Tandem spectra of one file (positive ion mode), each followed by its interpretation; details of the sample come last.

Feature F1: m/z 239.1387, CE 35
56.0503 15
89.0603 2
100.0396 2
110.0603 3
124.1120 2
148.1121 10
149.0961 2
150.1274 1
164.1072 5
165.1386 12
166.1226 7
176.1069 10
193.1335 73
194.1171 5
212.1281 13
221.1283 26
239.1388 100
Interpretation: Composition C12H19N2O3+; not identified further. Retention 7.3 min.
Annotated peaks: 56.0503: C3H6N+; 110.0603: C6H8NO+; 148.1121: C10H14N+ loss of C2H5NO3; 164.1072: C10H14NO+ loss of C2H5NO2; 165.1386: C10H17N2+ loss of C2H2O3; 166.1226: C10H16NO+ loss of C2H3NO2; 176.1069: C11H14NO+ loss of CH5NO2; 193.1335: C11H17N2O+ loss of CH2O2; 194.1171: C11H16NO2+ loss of CH3NO; 212.1281: C11H18NO3+ loss of HCN; 221.1283: C12H17N2O2+ loss of H2O; 239.1388: C12H19N2O3+ precursor
Possible structures for C12H18N2O3 [M+H]+ (probability): O=C(O)C1C2CNCC(C2)C2CCCC(=O)N21, p=0.04; 2-amino-6-(2-formyl-5-methylpyrrol-1-yl)hexanoic acid, Cc1ccc(C=O)n1CCCCC(N)C(=O)O (in silico), p=0.04; O=C(O)C1CC2(CN1)CC1(CCCC1)NC2=O, p=0.03; not listed, p=0.89

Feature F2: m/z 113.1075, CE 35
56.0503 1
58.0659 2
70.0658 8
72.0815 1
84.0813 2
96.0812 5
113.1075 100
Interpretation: C6H13N2+; most likely C6H12N2 as [M+H]+. No structure assigned. Retention 7.3 min.
Annotated peaks: 56.0503: C3H6N+ loss of C3H7N; 58.0659: C3H8N+ loss of C3H5N; 70.0658: C4H8N+ loss of C2H5N; 72.0815: C4H10N+ loss of C2H3N; 84.0813: C5H10N+ loss of CH3N; 96.0812: C6H10N+ loss of NH3; 113.1075: C6H13N2+ precursor

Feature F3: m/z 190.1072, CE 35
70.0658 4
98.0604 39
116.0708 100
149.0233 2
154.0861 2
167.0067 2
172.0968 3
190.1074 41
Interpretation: Composition C8H16NO4+; not identified further. Retention 7.3 min.
Annotated peaks: 70.0658: C4H8N+; 98.0604: C5H8NO+ loss of C3H8O3; 116.0708: C5H10NO2+ loss of C3H6O2; 190.1074: C8H16NO4+ precursor

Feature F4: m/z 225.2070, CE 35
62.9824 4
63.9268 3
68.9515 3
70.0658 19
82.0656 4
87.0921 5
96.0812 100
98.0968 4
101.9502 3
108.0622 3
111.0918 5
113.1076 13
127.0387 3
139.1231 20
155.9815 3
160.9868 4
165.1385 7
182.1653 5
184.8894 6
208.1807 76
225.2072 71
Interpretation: C12H25N4+; most likely C12H24N4 as [M+H]+. No structure assigned. Retention 7.4 min.
Annotated peaks: 70.0658: C4H8N+; 87.0921: C4H11N2+; 96.0812: C6H10N+; 111.0918: C6H11N2+; 113.1076: C6H13N2+; 139.1231: C8H15N2+ loss of C4H10N2; 165.1385: C10H17N2+ loss of C2H8N2; 182.1653: C10H20N3+ loss of C2H5N; 208.1807: C12H22N3+ loss of NH3; 225.2072: C12H25N4+ precursor
Possible structures for C12H24N4 [M+H]+ (probability): CC1CC2NC(C)NC3NC(C)CC(N1)C23, p=0.14; 5,12-dimethyl-1,4,8,11-tetrazacyclotetradeca-4,11-diene, CC1=NCCNCCC(C)=NCCNCC1, p=0.10; CC1CC2NC(C)CC3NC(C)CC(N1)N32, p=0.04; not listed, p=0.72

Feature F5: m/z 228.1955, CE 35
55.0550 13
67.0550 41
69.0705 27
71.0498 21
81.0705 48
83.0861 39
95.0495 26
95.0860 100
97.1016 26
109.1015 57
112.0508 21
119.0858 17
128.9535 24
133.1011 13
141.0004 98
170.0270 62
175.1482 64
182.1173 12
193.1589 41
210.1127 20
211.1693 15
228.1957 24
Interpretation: Composition C13H26NO2+; not identified further. Retention 7.4 min.
Annotated peaks: 55.0550: C4H7+; 67.0550: C5H7+; 69.0705: C5H9+; 71.0498: C4H7O+; 81.0705: C6H9+; 83.0861: C6H11+; 95.0495: C6H7O+; 95.0860: C7H11+; 97.1016: C7H13+; 109.1015: C8H13+; 119.0858: C9H11+; 133.1011: C10H13+ loss of C3H13NO2; 175.1482: C13H19+ loss of 2 H2O + NH3; 193.1589: C13H21O+ loss of H2O + NH3; 211.1693: C13H23O2+ loss of NH3; 228.1957: C13H26NO2+ precursor

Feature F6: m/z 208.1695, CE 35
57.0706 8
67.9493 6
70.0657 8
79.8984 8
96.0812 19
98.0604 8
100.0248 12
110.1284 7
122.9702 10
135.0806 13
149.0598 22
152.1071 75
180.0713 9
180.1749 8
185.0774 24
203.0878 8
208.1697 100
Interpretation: Composition C13H22NO+; not identified further. Retention 7.5 min.
Annotated peaks: 57.0706: C4H9+; 70.0657: C4H8N+; 96.0812: C6H10N+; 98.0604: C5H8NO+; 135.0806: C9H11O+ loss of C4H11N; 152.1071: C9H14NO+ loss of C4H8; 180.1749: C12H22N+ loss of CO; 208.1697: C13H22NO+ precursor
Possible structures for C13H21NO [M+H]+ (probability): 4-[2-(tert-butylamino)ethyl]-2-methylphenol, Cc1cc(CCNC(C)(C)C)ccc1O, p=0.16; 4-[3-(tert-butylamino)propyl]phenol, CC(C)(C)NCCCc1ccc(O)cc1, p=0.03; not listed, p=0.81

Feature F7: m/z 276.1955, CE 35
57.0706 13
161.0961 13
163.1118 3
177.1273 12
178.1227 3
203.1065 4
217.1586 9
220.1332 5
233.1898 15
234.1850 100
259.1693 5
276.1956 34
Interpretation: Composition C17H26NO2+; not identified further. Retention 7.5 min.
Annotated peaks: 57.0706: C4H9+; 161.0961: C11H13O+; 177.1273: C12H17O+ loss of C5H9NO; 217.1586: C15H21O+ loss of C2H5NO; 220.1332: C13H18NO2+ loss of C4H8; 233.1898: C16H25O+ loss of HNCO; 234.1850: C15H24NO+ loss of C2H2O; 259.1693: C17H23O2+ loss of NH3; 276.1956: C17H26NO2+ precursor
Possible structures for C17H25NO2 [M+H]+ (probability): CC(C)(C)c1cc(C2CC(=O)N2)cc(C(C)(C)C)c1O (in silico), p=0.10; 3-(3,5-ditert-butyl-2-hydroxyphenyl)prop-2-enamide, CC(C)(C)c1cc(C=CC(N)=O)c(O)c(C(C)(C)C)c1, p=0.03; not listed, p=0.87

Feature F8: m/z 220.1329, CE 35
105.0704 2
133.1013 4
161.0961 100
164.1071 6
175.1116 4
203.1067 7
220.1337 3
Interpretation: Composition C13H18NO2+; not identified further. Retention 7.5 min.
Annotated peaks: 161.0961: C11H13O+ loss of C2H5NO; 164.1071: C10H14NO+ loss of C3H4O; 203.1067: C13H15O2+ loss of NH3; 220.1337: C13H18NO2+ precursor

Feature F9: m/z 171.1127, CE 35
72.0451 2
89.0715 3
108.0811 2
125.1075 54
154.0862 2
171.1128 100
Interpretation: C8H15N2O2+; most likely C8H14N2O2 as [M+H]+. No structure assigned. Retention 7.5 min.
Annotated peaks: 89.0715: C3H9N2O+ loss of C5H6O; 125.1075: C7H13N2+ loss of CH2O2; 171.1128: C8H15N2O2+ precursor
Possible structures for C8H14N2O2 [M+H]+ (probability): CC1=NCCCCC(C(=O)O)N1, p=0.05; 2-amino-4-(3,4-dihydro-2H-pyrrol-5-yl)butanoic acid, NC(CCC1=NCCC1)C(=O)O, p=0.05; not listed, p=0.90

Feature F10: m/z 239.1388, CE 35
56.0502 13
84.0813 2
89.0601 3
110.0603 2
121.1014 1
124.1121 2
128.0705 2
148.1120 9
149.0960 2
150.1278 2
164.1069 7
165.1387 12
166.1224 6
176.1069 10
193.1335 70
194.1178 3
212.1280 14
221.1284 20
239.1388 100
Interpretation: Composition C12H19N2O3+; not identified further. Retention 7.5 min.
Annotated peaks: 56.0502: C3H6N+; 148.1120: C10H14N+ loss of C2H5NO3; 164.1069: C10H14NO+ loss of C2H5NO2; 165.1387: C10H17N2+ loss of C2H2O3; 166.1224: C10H16NO+ loss of C2H3NO2; 176.1069: C11H14NO+ loss of CH5NO2; 193.1335: C11H17N2O+ loss of CH2O2; 194.1178: C11H16NO2+ loss of CH3NO; 212.1280: C11H18NO3+ loss of HCN; 221.1284: C12H17N2O2+ loss of H2O; 239.1388: C12H19N2O3+ precursor
Possible structures for C12H18N2O3 [M+H]+ (probability): O=C(O)C1C2CNCC(C2)C2CCCC(=O)N21, p=0.04; 2-amino-6-(2-formyl-5-methylpyrrol-1-yl)hexanoic acid, Cc1ccc(C=O)n1CCCCC(N)C(=O)O (in silico), p=0.04; O=C(O)C1CC2(CN1)CC1(CCCC1)NC2=O, p=0.03; not listed, p=0.89

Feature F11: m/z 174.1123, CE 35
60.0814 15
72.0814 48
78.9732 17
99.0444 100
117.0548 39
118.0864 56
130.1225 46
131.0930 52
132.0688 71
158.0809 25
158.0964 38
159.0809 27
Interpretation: Composition C8H16NO3+; not identified further. Retention 7.5 min.
Annotated peaks: 60.0814: C3H10N+; 72.0814: C4H10N+; 99.0444: C5H7O2+ loss of C3H9NO; 117.0548: C5H9O3+ loss of C3H7N; 118.0864: C5H12NO2+ loss of C3H4O; 130.1225: C7H16NO+ loss of CO2; 158.0809: C7H12NO3+ loss of CH4

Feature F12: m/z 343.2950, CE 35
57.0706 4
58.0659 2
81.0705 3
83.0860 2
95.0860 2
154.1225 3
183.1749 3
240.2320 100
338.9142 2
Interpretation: Composition C19H39N2O3+; not identified further. Retention 7.5 min.
Annotated peaks: 57.0706: C4H9+; 240.2320: C15H30NO+

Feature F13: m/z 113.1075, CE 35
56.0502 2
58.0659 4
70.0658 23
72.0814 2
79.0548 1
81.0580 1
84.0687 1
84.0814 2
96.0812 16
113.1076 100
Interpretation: C6H13N2+; most likely C6H12N2 as [M+H]+. No structure assigned. Retention 7.5 min.
Annotated peaks: 56.0502: C3H6N+ loss of C3H7N; 58.0659: C3H8N+ loss of C3H5N; 70.0658: C4H8N+ loss of C2H5N; 72.0814: C4H10N+ loss of C2H3N; 84.0814: C5H10N+ loss of CH3N; 96.0812: C6H10N+ loss of NH3; 113.1076: C6H13N2+ precursor

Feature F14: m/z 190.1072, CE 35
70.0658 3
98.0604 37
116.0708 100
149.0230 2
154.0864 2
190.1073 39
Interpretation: Composition C8H16NO4+; not identified further. Retention 7.5 min.
Annotated peaks: 98.0604: C5H8NO+ loss of C3H8O3; 116.0708: C5H10NO2+ loss of C3H6O2; 190.1073: C8H16NO4+ precursor

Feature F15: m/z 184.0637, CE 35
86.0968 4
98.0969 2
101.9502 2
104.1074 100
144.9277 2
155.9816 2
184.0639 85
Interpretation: Composition C5H14NO4S+; not identified further. Likely class: Organic sulfuric acids and derivatives. Retention 7.5 min.
Annotated peaks: 104.1074: C5H14NO+ loss of SO3; 184.0639: C5H14NO4S+ precursor

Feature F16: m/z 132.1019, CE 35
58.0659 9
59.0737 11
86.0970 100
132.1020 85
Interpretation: C6H14NO2+; most likely C6H13NO2 as [M+H]+. No structure assigned. Retention 7.6 min.
Annotated peaks: 58.0659: C3H8N+ loss of C3H6O2; 86.0970: C5H12N+ loss of CH2O2; 132.1020: C6H14NO2+ precursor
Possible structures for C6H13NO2 [M+H]+ (probability): Alanine betaine, CC(C(=O)[O-])[N+](C)(C)C, p=0.25; Leucine, CC(C)CC(N)C(=O)O, p=0.06; Isoleucine, CCC(C)C(N)C(=O)O, p=0.06; not listed, p=0.63

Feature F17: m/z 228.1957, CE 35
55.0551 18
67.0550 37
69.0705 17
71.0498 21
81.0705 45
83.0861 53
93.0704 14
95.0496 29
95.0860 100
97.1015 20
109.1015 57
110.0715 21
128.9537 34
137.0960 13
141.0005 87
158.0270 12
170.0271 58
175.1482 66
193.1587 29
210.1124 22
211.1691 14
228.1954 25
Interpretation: Composition C13H26NO2+; not identified further. Retention 7.6 min.
Annotated peaks: 55.0551: C4H7+; 67.0550: C5H7+; 69.0705: C5H9+; 71.0498: C4H7O+; 81.0705: C6H9+; 83.0861: C6H11+; 93.0704: C7H9+; 95.0496: C6H7O+; 95.0860: C7H11+; 97.1015: C7H13+; 109.1015: C8H13+; 175.1482: C13H19+ loss of 2 H2O + NH3; 193.1587: C13H21O+ loss of H2O + NH3; 211.1691: C13H23O2+ loss of NH3; 228.1954: C13H26NO2+ precursor

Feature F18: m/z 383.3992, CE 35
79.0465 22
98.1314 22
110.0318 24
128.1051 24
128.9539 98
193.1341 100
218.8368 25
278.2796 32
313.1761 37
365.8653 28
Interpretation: Unassigned. Retention 7.6 min.

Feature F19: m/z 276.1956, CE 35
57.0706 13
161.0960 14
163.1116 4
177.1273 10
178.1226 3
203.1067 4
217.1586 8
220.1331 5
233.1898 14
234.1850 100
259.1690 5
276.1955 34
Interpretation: Composition C17H26NO2+; not identified further. Retention 7.6 min.
Annotated peaks: 57.0706: C4H9+; 161.0960: C11H13O+; 177.1273: C12H17O+ loss of C5H9NO; 203.1067: C13H15O2+ loss of C4H11N; 217.1586: C15H21O+ loss of C2H5NO; 220.1331: C13H18NO2+ loss of C4H8; 233.1898: C16H25O+ loss of HNCO; 234.1850: C15H24NO+ loss of C2H2O; 259.1690: C17H23O2+ loss of NH3; 276.1955: C17H26NO2+ precursor
Possible structures for C17H25NO2 [M+H]+ (probability): CC(C)(C)c1cc(C2CC(=O)N2)cc(C(C)(C)C)c1O (in silico), p=0.10; 3-(3,5-ditert-butyl-2-hydroxyphenyl)prop-2-enamide, CC(C)(C)c1cc(C=CC(N)=O)c(O)c(C(C)(C)C)c1, p=0.03; not listed, p=0.87

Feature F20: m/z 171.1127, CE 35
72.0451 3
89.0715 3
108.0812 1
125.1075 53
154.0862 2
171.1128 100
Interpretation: C8H15N2O2+; most likely C8H14N2O2 as [M+H]+. No structure assigned. Likely class: Carboxylic acids and derivatives. Retention 7.7 min.
Annotated peaks: 72.0451: C3H6NO+ loss of C5H9NO; 89.0715: C3H9N2O+ loss of C5H6O; 125.1075: C7H13N2+ loss of CH2O2; 154.0862: C8H12NO2+ loss of NH3; 171.1128: C8H15N2O2+ precursor

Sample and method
MS platform: Q Exactive
Preparation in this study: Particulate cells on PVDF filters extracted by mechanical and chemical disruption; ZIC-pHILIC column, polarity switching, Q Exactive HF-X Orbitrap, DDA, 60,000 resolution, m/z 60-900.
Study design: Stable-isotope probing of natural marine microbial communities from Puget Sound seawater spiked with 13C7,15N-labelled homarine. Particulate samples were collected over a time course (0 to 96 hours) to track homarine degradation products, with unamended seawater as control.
Sample: method: HILIC positive mode DDA; treatment: 13C7,15N-labelled homarine; setting: Puget Sound seawater, 8 m depth, summer; time: 6 hours; dose: 90 nM; material: marine particulate matter on filter; latitude and longitude as deposited: 48.15 N, 123.01 W
Study: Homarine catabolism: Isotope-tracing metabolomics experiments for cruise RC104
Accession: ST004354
